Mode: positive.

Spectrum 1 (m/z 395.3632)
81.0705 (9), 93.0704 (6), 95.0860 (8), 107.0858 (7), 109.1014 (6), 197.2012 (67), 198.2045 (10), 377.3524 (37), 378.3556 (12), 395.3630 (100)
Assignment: Best ion formula, uncertain: C24H47N2O2+. Estimated probability 0.87. It comes off at 5.0 min.
Annotated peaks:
- m/z 81.0705 C6H9+
- m/z 93.0704 C7H9+
- m/z 95.0860 C7H11+
- m/z 107.0858 C8H11+
- m/z 109.1014 C8H13+
- m/z 197.2012 C12H25N2+
- m/z 377.3524 C24H45N2O+
- m/z 395.3630 precursor

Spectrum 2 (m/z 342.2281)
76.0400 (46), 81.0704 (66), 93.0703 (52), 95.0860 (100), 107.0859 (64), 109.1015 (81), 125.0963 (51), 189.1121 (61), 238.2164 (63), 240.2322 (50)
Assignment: Best ion formula, uncertain: C18H32NO5+. Estimated probability 0.74. It comes off at 4.2 min.
Annotated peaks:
- m/z 76.0400 C2H6NO2+
- m/z 81.0704 C6H9+
- m/z 93.0703 C7H9+
- m/z 95.0860 C7H11+
- m/z 107.0859 C8H11+
- m/z 109.1015 C8H13+
- m/z 125.0963 C8H13O+
- m/z 189.1121 C9H17O4+
- m/z 238.2164 C15H28NO+
- m/z 240.2322 C15H30NO+

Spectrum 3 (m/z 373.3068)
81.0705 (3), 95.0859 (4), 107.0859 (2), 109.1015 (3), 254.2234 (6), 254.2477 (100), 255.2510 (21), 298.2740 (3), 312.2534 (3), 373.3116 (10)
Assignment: Likely formula C20H40N2O4 ([M+H]+, ion C20H41N2O4+). Class: Carboxylic acids and derivatives. Estimated probability 0.95. It comes off at 4.8 min.
Annotated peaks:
- m/z 254.2477 C16H32NO+
Candidates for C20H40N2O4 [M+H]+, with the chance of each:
- CCCCCCCCCCCCCC(=O)NCCN(CCO)CC(=O)O, p=0.51
- none of these, p=0.49

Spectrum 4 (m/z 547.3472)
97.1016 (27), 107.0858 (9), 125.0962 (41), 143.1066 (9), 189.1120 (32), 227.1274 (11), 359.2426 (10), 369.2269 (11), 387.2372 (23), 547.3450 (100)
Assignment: No confident match or formula. It comes off at 4.7 min.

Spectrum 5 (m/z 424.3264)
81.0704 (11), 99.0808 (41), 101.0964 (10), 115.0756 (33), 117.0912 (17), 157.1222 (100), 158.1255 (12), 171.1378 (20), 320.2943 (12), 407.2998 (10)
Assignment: Likely formula C21H42O7 ([M+NH4]+, ion C21H46NO7+). Estimated probability 0.92. It comes off at 4.6 min.
Annotated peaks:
- m/z 81.0704 C6H9+
- m/z 99.0808 C6H11O+
- m/z 101.0964 C6H13O+
- m/z 115.0756 C6H11O2+
- m/z 117.0912 C6H13O2+
- m/z 157.1222 C9H17O2+
- m/z 171.1378 C10H19O2+
- m/z 407.2998 C21H43O7+
Candidates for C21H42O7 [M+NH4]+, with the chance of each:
- C=CCOCC(C)OCC(C)OCC(C)OCC(C)OCC(C)OCC(C)O, p=0.17
- C=CCOCCCOCCCOCCCOCCCOCCCOCCCO (in silico), p=0.04
- none of these, p=0.79

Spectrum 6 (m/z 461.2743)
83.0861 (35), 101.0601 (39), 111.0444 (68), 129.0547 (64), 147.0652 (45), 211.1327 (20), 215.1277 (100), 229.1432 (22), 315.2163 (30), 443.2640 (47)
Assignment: Likely formula C23H40O9 ([M+H]+, ion C23H41O9+). Estimated probability 0.85. It comes off at 4.5 min.
Annotated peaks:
- m/z 83.0861 C6H11+
- m/z 101.0601 C5H9O2+
- m/z 111.0444 C6H7O2+
- m/z 129.0547 C6H9O3+
- m/z 147.0652 C6H11O4+
- m/z 211.1327 C12H19O3+
- m/z 215.1277 C11H19O4+
- m/z 229.1432 C12H21O4+
- m/z 315.2163 C17H31O5+
- m/z 443.2640 C23H39O8+

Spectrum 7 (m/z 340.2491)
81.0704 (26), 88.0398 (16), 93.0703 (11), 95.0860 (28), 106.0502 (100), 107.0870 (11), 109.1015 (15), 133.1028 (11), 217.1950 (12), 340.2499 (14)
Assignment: Level 3: related to FA 18:2 amide of serine, with -C2H4 (-28.0313 Da). Likely C19H33NO4, observed as [M+H]+. Suggests C2H4 fewer (chain two carbons shorter). The link is tentative. It comes off at 4.7 min.
Annotated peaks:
- m/z 81.0704 C6H9+
- m/z 88.0398 C3H6NO2+
- m/z 93.0703 C7H9+
- m/z 95.0860 C7H11+
- m/z 106.0502 C3H8NO3+
- m/z 109.1015 C8H13+
- m/z 217.1950 C16H25+
- m/z 340.2499 precursor

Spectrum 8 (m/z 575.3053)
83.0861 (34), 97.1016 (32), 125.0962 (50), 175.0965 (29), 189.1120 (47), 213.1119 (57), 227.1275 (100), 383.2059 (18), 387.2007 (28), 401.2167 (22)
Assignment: Ion formula C28H47O12+; adduct and structure open. Class: Glycerolipids. Estimated probability 1.00. It comes off at 4.6 min.
Annotated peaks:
- m/z 83.0861 C6H11+
- m/z 97.1016 C7H13+
- m/z 125.0962 C8H13O+
- m/z 175.0965 C8H15O4+
- m/z 189.1120 C9H17O4+
- m/z 213.1119 C11H17O4+
- m/z 227.1275 C12H19O4+
- m/z 383.2059 C20H31O7+
- m/z 387.2007 C19H31O8+
- m/z 401.2167 C20H33O8+

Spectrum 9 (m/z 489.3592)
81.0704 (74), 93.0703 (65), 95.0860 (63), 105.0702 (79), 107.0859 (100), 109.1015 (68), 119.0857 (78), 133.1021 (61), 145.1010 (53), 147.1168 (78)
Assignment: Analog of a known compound (CC(C(O)C=CC(C)(C)O)C1CCC2(C)C3C(=O)C=C4C(CCC(O)C4(C)C)C3(C)CCC12C); mass difference +15.9949, +O. That gives C30H48O5 ([M+H]+). Most simply an extra oxygen (hydroxylated or oxidized form), position undetermined. The formula is firmer than the structure. It comes off at 3.8 min.
Annotated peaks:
- m/z 81.0704 C6H9+
- m/z 93.0703 C7H9+
- m/z 95.0860 C7H11+
- m/z 105.0702 C8H9+
- m/z 107.0859 C8H11+
- m/z 109.1015 C8H13+
- m/z 119.0857 C9H11+
- m/z 145.1010 C11H13+
- m/z 147.1168 C11H15+

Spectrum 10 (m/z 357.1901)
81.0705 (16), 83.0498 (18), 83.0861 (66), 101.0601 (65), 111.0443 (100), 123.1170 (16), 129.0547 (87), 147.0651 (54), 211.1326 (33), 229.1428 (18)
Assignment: Ion formula C18H29O7+; adduct and structure open. Estimated probability 0.94. It comes off at 4.0 min.
Annotated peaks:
- m/z 81.0705 C6H9+
- m/z 83.0498 C5H7O+
- m/z 83.0861 C6H11+
- m/z 101.0601 C5H9O2+
- m/z 111.0443 C6H7O2+
- m/z 123.1170 C9H15+
- m/z 129.0547 C6H9O3+
- m/z 147.0651 C6H11O4+
- m/z 211.1326 C12H19O3+

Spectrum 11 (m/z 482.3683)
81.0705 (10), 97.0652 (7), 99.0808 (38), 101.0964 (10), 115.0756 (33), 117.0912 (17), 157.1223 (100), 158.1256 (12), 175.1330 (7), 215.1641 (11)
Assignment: Likely formula C24H48O8 ([M+NH4]+, ion C24H52NO8+). Estimated probability 0.98. It comes off at 4.9 min.
Annotated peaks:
- m/z 81.0705 C6H9+
- m/z 97.0652 C6H9O+
- m/z 99.0808 C6H11O+
- m/z 101.0964 C6H13O+
- m/z 115.0756 C6H11O2+
- m/z 117.0912 C6H13O2+
- m/z 157.1223 C9H17O2+
- m/z 175.1330 C9H19O3+
- m/z 215.1641 C12H23O3+
Candidates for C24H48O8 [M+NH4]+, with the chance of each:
- C=CCOCC(C)OCC(C)OCC(C)OCC(C)OCC(C)OCC(C)OCC(C)O (in silico), p=0.16
- 1,5,9,13,17,21,25,29-octaoxacyclodotriacontane, C1COCCCOCCCOCCCOCCCOCCCOCCCOCCCOC1, p=0.05
- CCC(C)(C)C(=O)OCCCOCCCOCCCOCCCOCCCOCCCO, p=0.05
- none of these, p=0.74

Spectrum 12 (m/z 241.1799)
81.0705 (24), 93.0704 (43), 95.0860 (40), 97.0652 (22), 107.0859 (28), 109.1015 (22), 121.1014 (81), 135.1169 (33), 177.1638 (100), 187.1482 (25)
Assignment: Ion formula C14H25O3+; adduct and structure open. Estimated probability 0.99. It comes off at 4.9 min.
Annotated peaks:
- m/z 81.0705 C6H9+
- m/z 93.0704 C7H9+
- m/z 95.0860 C7H11+
- m/z 97.0652 C6H9O+
- m/z 107.0859 C8H11+
- m/z 109.1015 C8H13+
- m/z 121.1014 C9H13+
- m/z 135.1169 C10H15+
- m/z 177.1638 C13H21+
- m/z 187.1482 C14H19+

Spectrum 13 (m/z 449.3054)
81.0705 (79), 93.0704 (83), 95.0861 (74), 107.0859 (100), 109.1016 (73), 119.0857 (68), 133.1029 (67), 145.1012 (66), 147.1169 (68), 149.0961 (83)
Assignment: Precursor ion composition C30H41O3+; no structure assigned. It comes off at 4.2 min.
Annotated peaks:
- m/z 81.0705 C6H9+
- m/z 93.0704 C7H9+
- m/z 95.0861 C7H11+
- m/z 107.0859 C8H11+
- m/z 109.1016 C8H13+
- m/z 119.0857 C9H11+
- m/z 145.1012 C11H13+
- m/z 147.1169 C11H15+
- m/z 149.0961 C10H13O+

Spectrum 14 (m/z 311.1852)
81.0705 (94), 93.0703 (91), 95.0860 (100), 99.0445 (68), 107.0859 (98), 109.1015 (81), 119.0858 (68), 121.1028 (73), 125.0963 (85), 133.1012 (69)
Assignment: Ion formula C17H27O5+; adduct and structure open. This ion alone may not settle the call. Estimated probability 0.97. It comes off at 4.0 min.
Annotated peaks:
- m/z 81.0705 C6H9+
- m/z 93.0703 C7H9+
- m/z 95.0860 C7H11+
- m/z 99.0445 C5H7O2+
- m/z 107.0859 C8H11+
- m/z 109.1015 C8H13+
- m/z 119.0858 C9H11+
- m/z 125.0963 C8H13O+

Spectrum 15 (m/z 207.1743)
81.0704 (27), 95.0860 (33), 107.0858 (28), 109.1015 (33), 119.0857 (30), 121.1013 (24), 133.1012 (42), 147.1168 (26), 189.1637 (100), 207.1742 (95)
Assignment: Ion formula C14H23O+; adduct and structure open. Estimated probability 1.00. It comes off at 4.8 min.
Annotated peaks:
- m/z 81.0704 C6H9+
- m/z 95.0860 C7H11+
- m/z 107.0858 C8H11+
- m/z 109.1015 C8H13+
- m/z 119.0857 C9H11+
- m/z 121.1013 C9H13+
- m/z 147.1168 C11H15+
- m/z 189.1637 C14H21+
- m/z 207.1742 precursor

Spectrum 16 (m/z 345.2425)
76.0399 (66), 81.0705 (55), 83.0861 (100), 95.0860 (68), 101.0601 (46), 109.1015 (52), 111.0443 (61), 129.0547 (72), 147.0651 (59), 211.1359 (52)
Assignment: Ion formula C22H33O3+; adduct and structure open. Estimated probability 0.90. It comes off at 3.9 min.
Annotated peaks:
- m/z 81.0705 C6H9+
- m/z 83.0861 C6H11+
- m/z 95.0860 C7H11+
- m/z 101.0601 C5H9O2+
- m/z 109.1015 C8H13+
- m/z 111.0443 C6H7O2+
- m/z 129.0547 C6H9O3+

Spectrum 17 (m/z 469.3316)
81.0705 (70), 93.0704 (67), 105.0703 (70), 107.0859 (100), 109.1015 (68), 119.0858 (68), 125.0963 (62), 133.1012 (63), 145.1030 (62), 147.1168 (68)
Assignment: Best ion formula, uncertain: C30H45O4+. This ion alone may not settle the call. Estimated probability 0.84. It comes off at 4.0 min.
Annotated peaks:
- m/z 81.0705 C6H9+
- m/z 93.0704 C7H9+
- m/z 105.0703 C8H9+
- m/z 107.0859 C8H11+
- m/z 109.1015 C8H13+
- m/z 119.0858 C9H11+
- m/z 125.0963 C8H13O+
- m/z 147.1168 C11H15+

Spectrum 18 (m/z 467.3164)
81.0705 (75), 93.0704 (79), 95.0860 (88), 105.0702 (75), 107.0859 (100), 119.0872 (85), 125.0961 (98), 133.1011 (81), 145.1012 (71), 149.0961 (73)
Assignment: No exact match. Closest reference: enoxolone, CC1(C(=O)O)CCC2(C)CCC3(C)C(=CC(=O)C4C5(C)CCC(O)C(C)(C)C5CCC43C)C2C1 ([M+H-H2O]+ 453.3363), shifted by +13.9793 (+O -H2). Ion formula C30H43O4+. The link is tentative. It comes off at 4.3 min.
Annotated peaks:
- m/z 81.0705 C6H9+
- m/z 93.0704 C7H9+
- m/z 95.0860 C7H11+
- m/z 105.0702 C8H9+
- m/z 107.0859 C8H11+
- m/z 145.1012 C11H13+
- m/z 149.0961 C10H13O+

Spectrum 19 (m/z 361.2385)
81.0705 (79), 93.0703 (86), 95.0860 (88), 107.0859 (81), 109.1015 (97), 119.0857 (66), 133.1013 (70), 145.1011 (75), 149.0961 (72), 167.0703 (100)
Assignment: Ion formula C22H33O4+; adduct and structure open. Estimated probability 0.99. It comes off at 4.1 min.
Annotated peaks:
- m/z 81.0705 C6H9+
- m/z 93.0703 C7H9+
- m/z 95.0860 C7H11+
- m/z 107.0859 C8H11+
- m/z 109.1015 C8H13+
- m/z 119.0857 C9H11+
- m/z 145.1011 C11H13+
- m/z 149.0961 C10H13O+
- m/z 167.0703 C9H11O3+

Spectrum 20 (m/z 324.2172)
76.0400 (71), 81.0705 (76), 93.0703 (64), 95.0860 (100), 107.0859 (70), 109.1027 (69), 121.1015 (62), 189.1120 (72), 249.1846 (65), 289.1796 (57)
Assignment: Ion formula C18H30NO4+; adduct and structure open. Estimated probability 0.92. It comes off at 4.1 min.
Annotated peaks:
- m/z 76.0400 C2H6NO2+
- m/z 81.0705 C6H9+
- m/z 93.0703 C7H9+
- m/z 95.0860 C7H11+
- m/z 107.0859 C8H11+
- m/z 121.1015 C9H13+
- m/z 189.1120 C9H17O4+
- m/z 249.1846 C16H25O2+
- m/z 289.1796 C18H25O3+

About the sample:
Listed for the study as a whole: Homo sapiens, environmental samples
Instrument: Orbitrap (Q-Exactive)
Preparation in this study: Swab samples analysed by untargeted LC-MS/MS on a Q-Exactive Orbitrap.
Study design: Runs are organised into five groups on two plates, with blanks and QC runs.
Sample metadata: material: swab
